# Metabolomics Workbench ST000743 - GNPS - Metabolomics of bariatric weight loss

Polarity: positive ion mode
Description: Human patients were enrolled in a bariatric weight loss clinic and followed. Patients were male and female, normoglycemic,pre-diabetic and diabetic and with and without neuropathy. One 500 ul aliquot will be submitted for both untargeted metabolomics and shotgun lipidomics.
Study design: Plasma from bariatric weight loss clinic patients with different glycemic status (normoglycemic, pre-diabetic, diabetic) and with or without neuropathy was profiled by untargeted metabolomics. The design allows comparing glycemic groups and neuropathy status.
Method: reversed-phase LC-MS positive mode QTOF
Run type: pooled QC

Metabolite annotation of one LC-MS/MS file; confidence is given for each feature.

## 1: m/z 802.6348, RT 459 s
'184.0736': 100 <C5H15NO4P+> | '185.0771': 13 | '186.0778': 7 | '622.6188': 29 | '640.6249': 79 <C40H82NO4+> | '759.5471': 4 | '784.6725': 5
Annotation: PC 37:1, C45H88NO8P, [M+H]+; phosphatidylcholine by its class-specific fragments.

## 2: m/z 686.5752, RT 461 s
'145.0983': 2 | '149.0220': 2 | '149.1333': 2 | '185.1375': 1 | '199.1431': 2 | '201.1626': 2 | '215.1861': 2 | '239.1821': 1 | '279.1614': 2 | '295.2546': 1 | '313.2536': 6 <C22H33O+> | '315.2655': 2 | '337.2596': 2 | '337.2802': 3 | '339.2897': 22 <C21H39O3+> | '363.2784': 2 | '365.3036': 3 <C23H41O3+> | '387.2917': 11 | '389.3099': 3 | '391.2776': 4 | '391.2999': 2 | '577.4980': 2 | '651.5349': 57 <C43H71O4+> | '669.5479': 60 <C43H73O5+> | '686.5742': 100 <C43H76NO5+ (precursor)>
Annotation: DG 18:1_22:5, C43H72O5, [M+NH4]+; diacylglycerol by its class-specific fragments.

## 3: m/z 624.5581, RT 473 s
'325.2776': 4 | '327.2860': 12 | '337.2746': 8 <C21H37O3+> | '339.2918': 7 | '589.5215': 100 <C38H69O4+> | '606.6062': 2 | '624.5597': 29 <C38H74NO5+ (precursor)>
Annotation: Best ion formula, uncertain: C38H74NO5+.

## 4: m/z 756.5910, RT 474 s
'184.0732': 3 <C5H15NO4P+> | '335.3413': 1 | '337.2746': 20 <C21H37O3+> | '339.2849': 1 | '420.3290': 14 | '460.2859': 2 | '476.3484': 1 <C25H51NO5P+> | '597.5611': 1 <C41H73O2+> | '615.5605': 3 | '615.5839': 4 <C38H80O3P+> | '697.4917': 1 | '738.5817': 2 <C43H81NO6P+> | '756.5880': 100 <C43H83NO7P+ (precursor)>
Annotation: Composition C43H83NO7P+; not identified further. Class: Glycerophospholipids. (p = 1.00)

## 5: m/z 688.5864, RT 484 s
'121.0979': 2 | '149.0224': 4 <C8H5O3+> | '150.0344': 1 | '279.1456': 2 | '279.1658': 2 | '280.1584': 2 | '287.2389': 1 | '297.2560': 3 | '309.2356': 3 | '313.2685': 5 | '315.2713': 5 | '337.2734': 3 <C21H37O3+> | '339.2906': 15 <C21H39O3+> | '341.3061': 7 <C21H41O3+> | '357.2942': 1 | '361.2731': 2 | '367.3219': 6 <C23H43O3+> | '369.3407': 3 | '370.3513': 3 | '387.2947': 4 | '389.3069': 9 <C25H41O3+> | '391.2837': 1 | '392.2890': 4 | '393.2993': 3 <C24H41O4+> | '415.3272': 2 | '431.0773': 2 | '503.3291': 2 | '653.5545': 57 | '670.6221': 2 | '671.5639': 53 <C43H75O5+> | '688.5898': 100 <C43H78NO5+ (precursor)>
Annotation: Lipid: DG 40:5 (C43H74O5, [M+NH4]+).
